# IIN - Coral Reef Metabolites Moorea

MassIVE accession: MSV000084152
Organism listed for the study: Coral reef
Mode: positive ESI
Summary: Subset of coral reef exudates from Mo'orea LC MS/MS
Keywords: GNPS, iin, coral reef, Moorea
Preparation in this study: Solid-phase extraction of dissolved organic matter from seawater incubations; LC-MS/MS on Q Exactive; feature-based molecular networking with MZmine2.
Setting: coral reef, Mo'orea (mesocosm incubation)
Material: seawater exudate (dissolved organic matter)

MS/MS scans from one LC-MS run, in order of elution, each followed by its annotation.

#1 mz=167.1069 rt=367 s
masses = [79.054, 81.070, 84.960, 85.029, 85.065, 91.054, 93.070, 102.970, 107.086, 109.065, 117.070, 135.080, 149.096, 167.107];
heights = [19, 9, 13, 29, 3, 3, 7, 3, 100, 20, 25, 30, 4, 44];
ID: Ion formula C10H15O2+; adduct and structure open. (p = 1.00).
Peaks:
167.107 precursor
149.096 C10H13O+ (loss of H2O)
135.080 C9H11O+ (loss of CH4O)
117.070 C9H9+ (loss of CH6O2)
109.065 C7H9O+ (loss of C3H6O)
107.086 C8H11+ (loss of C2H4O2)
93.070 C7H9+ (loss of C3H6O2)
85.029 C4H5O2+ (loss of C6H10)
81.070 C6H9+ (loss of C4H6O2)
79.054 C6H7+ (loss of C4H8O2)

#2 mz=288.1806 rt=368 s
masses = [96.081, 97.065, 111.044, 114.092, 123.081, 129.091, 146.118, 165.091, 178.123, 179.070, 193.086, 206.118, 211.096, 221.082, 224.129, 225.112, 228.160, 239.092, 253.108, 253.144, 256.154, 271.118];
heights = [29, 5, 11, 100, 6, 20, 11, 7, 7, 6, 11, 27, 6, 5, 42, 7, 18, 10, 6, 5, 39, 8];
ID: Ion C14H26NO5+, likely [M+H]+ of C14H25NO5; structure open. Likely class: Fatty Acyls. (p = 0.96).
Peaks:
256.154 C13H22NO4+ (loss of CH4O)
253.144 C14H21O4+ (loss of H2O + NH3)
228.160 C12H22NO3+ (loss of C2H4O2)
225.112 C12H17O4+ (loss of C2H9NO)
224.129 C12H18NO3+ (loss of C2H8O2)
211.096 C11H15O4+ (loss of C3H11NO)
206.118 C12H16NO2+ (loss of C2H10O3)
193.086 C11H13O3+ (loss of C3H13NO2)
178.123 C11H16NO+
146.118 C7H16NO2+
129.091 C7H13O2+
123.081 C8H11O+
114.092 C6H12NO+
111.044 C6H7O2+
97.065 C6H9O+
96.081 C6H10N+
Structure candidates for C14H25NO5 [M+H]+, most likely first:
COC(=O)CCCCCNC(=O)CCCCCC(=O)O (in silico) 0.10
COC(=O)CCCCCNC(=O)CCCCC(=O)OC (in silico) 0.05
none of these 0.85

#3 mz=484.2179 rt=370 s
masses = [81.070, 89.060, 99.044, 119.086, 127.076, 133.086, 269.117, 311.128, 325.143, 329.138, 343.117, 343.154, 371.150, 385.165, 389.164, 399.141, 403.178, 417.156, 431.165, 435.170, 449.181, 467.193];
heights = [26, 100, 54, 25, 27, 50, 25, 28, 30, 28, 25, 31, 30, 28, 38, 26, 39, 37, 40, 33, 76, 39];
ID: Ion C23H34NO10+, likely [M+NH4]+ of C23H30O10; structure open. (p = 0.94).
Peaks:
467.193 C23H31O10+ (loss of NH3)
449.181 C23H29O9+ (loss of H2O + NH3)
417.156 C22H25O8+ (loss of CH9NO2)
385.165 C22H25O6+ (loss of CH9NO4)
371.150 C21H23O6+
343.154 C20H23O5+
325.143 C20H21O4+
133.086 C6H13O3+
127.076 C7H11O2+
119.086 C9H11+
99.044 C5H7O2+
89.060 C4H9O2+
81.070 C6H9+

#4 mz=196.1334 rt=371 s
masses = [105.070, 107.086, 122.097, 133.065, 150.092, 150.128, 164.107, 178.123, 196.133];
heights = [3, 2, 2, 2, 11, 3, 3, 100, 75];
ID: Ion formula C11H18NO2+; adduct and structure open. (p = 1.00).
Peaks:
196.133 precursor
178.123 C11H16NO+ (loss of H2O)
150.092 C9H12NO+ (loss of C2H6O)

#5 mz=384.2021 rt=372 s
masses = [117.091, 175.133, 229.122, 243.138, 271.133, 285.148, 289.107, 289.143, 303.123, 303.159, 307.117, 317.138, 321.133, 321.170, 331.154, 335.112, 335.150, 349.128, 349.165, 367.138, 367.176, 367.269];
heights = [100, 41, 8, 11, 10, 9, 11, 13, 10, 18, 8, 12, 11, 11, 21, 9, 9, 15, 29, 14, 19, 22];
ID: Ion C19H30NO7+, likely [M+NH4]+ of C19H26O7; structure open. (p = 0.98).
Peaks:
367.176 C19H27O7+ (loss of NH3)
349.165 C19H25O6+ (loss of H2O + NH3)
335.150 C18H23O6+ (loss of CH7NO)
331.154 C19H23O5+ (loss of 2 H2O + NH3)
321.170 C18H25O5+ (loss of CH5NO2)
321.133 C17H21O6+ (loss of C2H9NO)
317.138 C18H21O5+ (loss of CH9NO2)
307.117 C16H19O6+ (loss of C3H11NO)
303.159 C18H23O4+ (loss of CH7NO3)
303.123 C17H19O5+ (loss of C2H11NO2)
289.143 C17H21O4+ (loss of C2H9NO3)
289.107 C16H17O5+ (loss of C3H13NO2)
285.148 C18H21O3+ (loss of CH9NO4)
271.133 C17H19O3+
243.138 C16H19O2+
175.133 C9H19O3+
117.091 C6H13O2+

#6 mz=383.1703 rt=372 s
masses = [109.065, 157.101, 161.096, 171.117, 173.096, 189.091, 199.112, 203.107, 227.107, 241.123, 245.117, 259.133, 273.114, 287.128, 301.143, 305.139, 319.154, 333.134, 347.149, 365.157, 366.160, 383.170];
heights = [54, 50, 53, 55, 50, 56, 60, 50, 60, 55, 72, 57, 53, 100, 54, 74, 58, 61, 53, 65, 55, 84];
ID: Ion formula C19H27O8+; adduct and structure open. (p = 1.00).
Peaks:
383.170 precursor
347.149 C19H23O6+ (loss of 2 H2O)
333.134 C18H21O6+ (loss of CH6O2)
319.154 C18H23O5+ (loss of CH2O2 + H2O)
305.139 C17H21O5+ (loss of C2H6O3)
301.143 C18H21O4+ (loss of CH6O4)
287.128 C17H19O4+ (loss of C2H8O4)
259.133 C16H19O3+
245.117 C15H17O3+
241.123 C16H17O2+
203.107 C13H15O2+
199.112 C14H15O+
189.091 C12H13O2+
173.096 C12H13O+
171.117 C13H15+
161.096 C11H13O+
157.101 C12H13+
109.065 C7H9O+

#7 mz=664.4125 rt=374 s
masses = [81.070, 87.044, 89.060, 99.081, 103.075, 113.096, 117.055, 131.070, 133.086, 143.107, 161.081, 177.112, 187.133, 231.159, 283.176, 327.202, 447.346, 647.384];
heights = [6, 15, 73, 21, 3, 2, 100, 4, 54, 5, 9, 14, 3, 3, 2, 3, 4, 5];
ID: Ion C29H62NO15+, likely [M+NH4]+ of C29H58O15; structure open. (p = 0.91).
Peaks:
647.384 C29H59O15+ (loss of NH3)
177.112 C8H17O4+
161.081 C7H13O4+
143.107 C8H15O2+
133.086 C6H13O3+
131.070 C6H11O3+
117.055 C5H9O3+
99.081 C6H11O+
89.060 C4H9O2+
87.044 C4H7O2+
81.070 C6H9+

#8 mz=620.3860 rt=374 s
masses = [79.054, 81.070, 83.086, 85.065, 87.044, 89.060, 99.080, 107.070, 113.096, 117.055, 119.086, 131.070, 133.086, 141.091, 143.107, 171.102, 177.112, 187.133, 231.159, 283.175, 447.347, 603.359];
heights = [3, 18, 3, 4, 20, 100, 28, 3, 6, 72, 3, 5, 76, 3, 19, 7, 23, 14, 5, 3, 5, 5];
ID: Ion C27H58NO14+, likely [M+NH4]+ of C27H54O14; structure open. (p = 0.99).
Peaks:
603.359 C27H55O14+ (loss of NH3)
231.159 C12H23O4+
187.133 C10H19O3+
177.112 C8H17O4+
171.102 C9H15O3+
143.107 C8H15O2+
133.086 C6H13O3+
131.070 C6H11O3+
117.055 C5H9O3+
113.096 C7H13O+
99.080 C6H11O+
89.060 C4H9O2+
87.044 C4H7O2+
81.070 C6H9+

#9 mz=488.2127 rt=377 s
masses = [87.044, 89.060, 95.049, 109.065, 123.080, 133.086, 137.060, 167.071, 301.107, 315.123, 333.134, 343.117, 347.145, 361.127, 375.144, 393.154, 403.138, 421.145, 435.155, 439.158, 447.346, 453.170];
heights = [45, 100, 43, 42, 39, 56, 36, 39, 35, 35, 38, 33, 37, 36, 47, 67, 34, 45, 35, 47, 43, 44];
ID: Ion C22H34NO11+, likely [M+NH4]+ of C22H30O11; structure open. (p = 0.91).
Peaks:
393.154 C20H25O8+ (loss of C2H9NO3)
375.144 C20H23O7+
361.127 C19H21O7+
343.117 C19H19O6+
167.071 C9H11O3+
137.060 C8H9O2+
133.086 C6H13O3+
123.080 C8H11O+
109.065 C7H9O+
95.049 C6H7O+
89.060 C4H9O2+
87.044 C4H7O2+

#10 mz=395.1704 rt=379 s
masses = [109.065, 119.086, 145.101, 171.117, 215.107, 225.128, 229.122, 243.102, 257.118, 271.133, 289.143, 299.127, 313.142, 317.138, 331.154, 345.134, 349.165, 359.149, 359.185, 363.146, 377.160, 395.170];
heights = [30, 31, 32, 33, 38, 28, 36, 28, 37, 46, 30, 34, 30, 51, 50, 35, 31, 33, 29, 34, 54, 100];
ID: Ion formula C20H27O8+; adduct and structure open. (p = 1.00).
Peaks:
395.170 precursor
377.160 C20H25O7+ (loss of H2O)
359.149 C20H23O6+ (loss of 2 H2O)
349.165 C19H25O6+ (loss of CH2O2)
345.134 C19H21O6+ (loss of CH6O2)
331.154 C19H23O5+ (loss of CH2O2 + H2O)
317.138 C18H21O5+ (loss of C2H6O3)
299.127 C18H19O4+ (loss of C2H8O4)
289.143 C17H21O4+
271.133 C17H19O3+
257.118 C16H17O3+
243.102 C15H15O3+
229.122 C15H17O2+
225.128 C16H17O+
215.107 C14H15O2+
171.117 C13H15+
145.101 C11H13+
119.086 C9H11+
109.065 C7H9O+

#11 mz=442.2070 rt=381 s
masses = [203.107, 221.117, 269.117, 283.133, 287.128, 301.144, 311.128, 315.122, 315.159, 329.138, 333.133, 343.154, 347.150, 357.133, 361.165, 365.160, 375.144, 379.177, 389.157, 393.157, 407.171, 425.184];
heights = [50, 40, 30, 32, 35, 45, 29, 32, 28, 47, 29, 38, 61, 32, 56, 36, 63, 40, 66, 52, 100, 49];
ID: Ion C21H32NO9+, likely [M+NH4]+ of C21H28O9; structure open. (p = 0.93).
Peaks:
407.171 C21H27O8+ (loss of H2O + NH3)
375.144 C20H23O7+ (loss of CH9NO2)
365.160 C19H25O7+ (loss of C2H7NO2)
361.165 C20H25O6+ (loss of CH7NO3)
357.133 C20H21O6+ (loss of CH11NO3)
347.150 C19H23O6+ (loss of C2H9NO3)
343.154 C20H23O5+ (loss of CH9NO4)
333.133 C18H21O6+
329.138 C19H21O5+
315.159 C19H23O4+
315.122 C18H19O5+
311.128 C19H19O4+
301.144 C18H21O4+
283.133 C18H19O3+
221.117 C13H17O3+
203.107 C13H15O2+

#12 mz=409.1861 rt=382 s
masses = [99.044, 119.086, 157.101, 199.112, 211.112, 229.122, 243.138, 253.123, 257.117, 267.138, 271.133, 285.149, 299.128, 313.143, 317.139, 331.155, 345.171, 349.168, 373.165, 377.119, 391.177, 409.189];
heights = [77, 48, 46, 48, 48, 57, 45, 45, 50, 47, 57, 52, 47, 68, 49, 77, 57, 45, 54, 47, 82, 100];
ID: Ion formula C21H29O8+; adduct and structure open. (p = 0.99).
Peaks:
409.189 precursor
391.177 C21H27O7+ (loss of H2O)
373.165 C21H25O6+ (loss of 2 H2O)
345.171 C20H25O5+ (loss of CH2O2 + H2O)
331.155 C19H23O5+ (loss of C2H6O3)
317.139 C18H21O5+ (loss of C3H8O3)
313.143 C19H21O4+ (loss of C2H8O4)
299.128 C18H19O4+
285.149 C18H21O3+
271.133 C17H19O3+
267.138 C18H19O2+
257.117 C16H17O3+
243.138 C16H19O2+
229.122 C15H17O2+
211.112 C15H15O+
199.112 C14H15O+
157.101 C12H13+
119.086 C9H11+
99.044 C5H7O2+

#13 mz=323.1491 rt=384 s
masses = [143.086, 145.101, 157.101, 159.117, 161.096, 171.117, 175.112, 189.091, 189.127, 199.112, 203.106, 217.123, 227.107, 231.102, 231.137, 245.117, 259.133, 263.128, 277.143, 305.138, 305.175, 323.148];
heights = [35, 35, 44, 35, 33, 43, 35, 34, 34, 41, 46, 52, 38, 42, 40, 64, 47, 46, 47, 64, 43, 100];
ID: Ion formula C17H23O6+; adduct and structure open. (p = 1.00).
Peaks:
323.148 precursor
305.138 C17H21O5+ (loss of H2O)
277.143 C16H21O4+ (loss of CH2O2)
263.128 C15H19O4+ (loss of C2H4O2)
259.133 C16H19O3+ (loss of CH2O2 + H2O)
245.117 C15H17O3+ (loss of C2H6O3)
231.137 C15H19O2+ (loss of C2H4O4)
231.102 C14H15O3+ (loss of C3H8O3)
227.107 C15H15O2+ (loss of C2H8O4)
217.123 C14H17O2+
203.106 C13H15O2+
199.112 C14H15O+
189.127 C13H17O+
189.091 C12H13O2+
175.112 C12H15O+
171.117 C13H15+
161.096 C11H13O+
159.117 C12H15+
157.101 C12H13+
145.101 C11H13+
143.086 C11H11+

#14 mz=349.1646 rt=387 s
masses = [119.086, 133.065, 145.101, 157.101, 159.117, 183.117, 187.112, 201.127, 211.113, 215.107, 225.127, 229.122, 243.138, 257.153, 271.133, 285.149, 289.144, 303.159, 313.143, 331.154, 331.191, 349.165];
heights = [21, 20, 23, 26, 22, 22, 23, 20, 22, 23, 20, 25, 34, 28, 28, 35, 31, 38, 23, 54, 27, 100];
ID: Ion formula C19H25O6+; adduct and structure open. (p = 1.00).
Peaks:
349.165 precursor
331.154 C19H23O5+ (loss of H2O)
313.143 C19H21O4+ (loss of 2 H2O)
303.159 C18H23O4+ (loss of CH2O2)
289.144 C17H21O4+ (loss of C2H4O2)
285.149 C18H21O3+ (loss of CH2O2 + H2O)
271.133 C17H19O3+ (loss of C2H6O3)
257.153 C17H21O2+ (loss of C2H4O4)
243.138 C16H19O2+
229.122 C15H17O2+
225.127 C16H17O+
215.107 C14H15O2+
201.127 C14H17O+
187.112 C13H15O+
183.117 C14H15+
159.117 C12H15+
157.101 C12H13+
145.101 C11H13+
133.065 C9H9O+
119.086 C9H11+

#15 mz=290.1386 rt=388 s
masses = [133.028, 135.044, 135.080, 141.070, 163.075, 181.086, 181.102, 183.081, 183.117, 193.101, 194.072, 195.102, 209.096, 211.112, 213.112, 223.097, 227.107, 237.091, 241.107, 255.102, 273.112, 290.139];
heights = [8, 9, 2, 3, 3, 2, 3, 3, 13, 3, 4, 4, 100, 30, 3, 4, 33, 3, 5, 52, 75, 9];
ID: Ion C16H20NO4+, likely [M+NH4]+ of C16H16O4; structure open. (p = 0.89).
Peaks:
290.139 precursor
273.112 C16H17O4+ (loss of NH3)
255.102 C16H15O3+ (loss of H2O + NH3)
227.107 C15H15O2+ (loss of CH5NO2)
223.097 C12H15O4+ (loss of C4H5N)
211.112 C15H15O+ (loss of CH5NO3)
209.096 C15H13O+ (loss of CH7NO3)
195.102 C11H15O3+ (loss of C5H5NO)
183.117 C14H15+
135.044 C8H7O2+
133.028 C8H5O2+

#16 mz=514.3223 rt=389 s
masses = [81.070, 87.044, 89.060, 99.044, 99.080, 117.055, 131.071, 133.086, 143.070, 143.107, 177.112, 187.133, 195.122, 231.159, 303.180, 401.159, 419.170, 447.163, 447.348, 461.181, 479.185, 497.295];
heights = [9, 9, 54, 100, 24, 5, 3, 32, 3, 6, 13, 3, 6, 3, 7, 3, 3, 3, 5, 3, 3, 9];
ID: Ion C23H48NO11+, likely [M+NH4]+ of C23H44O11; structure open. (p = 0.94).
Peaks:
497.295 C23H45O11+ (loss of NH3)
195.122 C8H19O5+
177.112 C8H17O4+
143.107 C8H15O2+
133.086 C6H13O3+
117.055 C5H9O3+
99.080 C6H11O+
99.044 C5H7O2+
89.060 C4H9O2+
87.044 C4H7O2+
81.070 C6H9+

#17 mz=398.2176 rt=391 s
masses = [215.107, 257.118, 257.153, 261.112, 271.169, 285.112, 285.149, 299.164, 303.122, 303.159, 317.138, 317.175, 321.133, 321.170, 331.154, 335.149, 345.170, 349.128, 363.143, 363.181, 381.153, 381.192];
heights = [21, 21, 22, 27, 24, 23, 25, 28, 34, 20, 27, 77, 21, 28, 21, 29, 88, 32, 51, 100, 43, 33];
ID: Ion C20H32NO7+, likely [M+NH4]+ of C20H28O7; structure open. (p = 0.98).
Peaks:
381.192 C20H29O7+ (loss of NH3)
363.181 C20H27O6+ (loss of H2O + NH3)
345.170 C20H25O5+ (loss of 2 H2O + NH3)
335.149 C18H23O6+ (loss of C2H9NO)
331.154 C19H23O5+ (loss of CH9NO2)
321.170 C18H25O5+ (loss of C2H7NO2)
321.133 C17H21O6+ (loss of C3H11NO)
317.175 C19H25O4+ (loss of CH7NO3)
317.138 C18H21O5+ (loss of C2H11NO2)
303.159 C18H23O4+ (loss of C2H9NO3)
303.122 C17H19O5+ (loss of C3H13NO2)
299.164 C19H23O3+ (loss of CH9NO4)
285.149 C18H21O3+
285.112 C17H17O4+
271.169 C18H23O2+
257.153 C17H21O2+
215.107 C14H15O2+

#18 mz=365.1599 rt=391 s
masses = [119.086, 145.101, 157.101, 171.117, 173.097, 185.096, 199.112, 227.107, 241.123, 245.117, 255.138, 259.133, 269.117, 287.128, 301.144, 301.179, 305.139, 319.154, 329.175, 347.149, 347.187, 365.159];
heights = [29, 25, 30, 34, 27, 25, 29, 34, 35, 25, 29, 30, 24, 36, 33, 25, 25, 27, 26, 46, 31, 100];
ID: Ion formula C19H25O7+; adduct and structure open. (p = 1.00).
Peaks:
365.159 precursor
347.149 C19H23O6+ (loss of H2O)
319.154 C18H23O5+ (loss of CH2O2)
305.139 C17H21O5+ (loss of C2H4O2)
301.144 C18H21O4+ (loss of CH2O2 + H2O)
287.128 C17H19O4+ (loss of C2H6O3)
269.117 C17H17O3+ (loss of C2H8O4)
259.133 C16H19O3+
255.138 C17H19O2+
245.117 C15H17O3+
241.123 C16H17O2+
227.107 C15H15O2+
199.112 C14H15O+
185.096 C13H13O+
173.097 C12H13O+
171.117 C13H15+
157.101 C12H13+
145.101 C11H13+
119.086 C9H11+

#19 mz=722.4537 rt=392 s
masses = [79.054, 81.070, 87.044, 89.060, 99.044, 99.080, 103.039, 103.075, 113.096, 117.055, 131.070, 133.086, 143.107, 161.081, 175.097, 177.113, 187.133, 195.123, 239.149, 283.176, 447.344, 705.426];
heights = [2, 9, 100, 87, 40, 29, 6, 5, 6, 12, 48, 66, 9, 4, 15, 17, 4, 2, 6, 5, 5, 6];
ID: Ion C32H68NO16+, likely [M+NH4]+ of C32H64O16; structure open. (p = 0.98).
Peaks:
705.426 C32H65O16+ (loss of NH3)
283.176 C12H27O7+
239.149 C10H23O6+
177.113 C8H17O4+
175.097 C8H15O4+
143.107 C8H15O2+
133.086 C6H13O3+
131.070 C6H11O3+
117.055 C5H9O3+
113.096 C7H13O+
103.075 C5H11O2+
103.039 C4H7O3+
99.080 C6H11O+
99.044 C5H7O2+
89.060 C4H9O2+
87.044 C4H7O2+
81.070 C6H9+

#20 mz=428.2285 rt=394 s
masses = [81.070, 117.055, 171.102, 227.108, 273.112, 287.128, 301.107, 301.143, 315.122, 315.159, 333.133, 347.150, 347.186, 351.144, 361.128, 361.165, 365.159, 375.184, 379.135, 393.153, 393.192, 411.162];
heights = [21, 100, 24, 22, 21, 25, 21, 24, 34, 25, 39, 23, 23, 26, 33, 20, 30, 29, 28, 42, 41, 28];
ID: Ion C21H34NO8+, likely [M+NH4]+ of C21H30O8; structure open. (p = 0.94).
Peaks:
393.192 C21H29O7+ (loss of H2O + NH3)
365.159 C19H25O7+ (loss of C2H9NO)
361.165 C20H25O6+ (loss of CH9NO2)
351.144 C18H23O7+ (loss of C3H11NO)
347.186 C20H27O5+ (loss of CH7NO3)
347.150 C19H23O6+ (loss of C2H11NO2)
333.133 C18H21O6+ (loss of C3H13NO2)
315.159 C19H23O4+
315.122 C18H19O5+
301.143 C18H21O4+
227.108 C15H15O2+
171.102 C9H15O3+
117.055 C5H9O3+
81.070 C6H9+
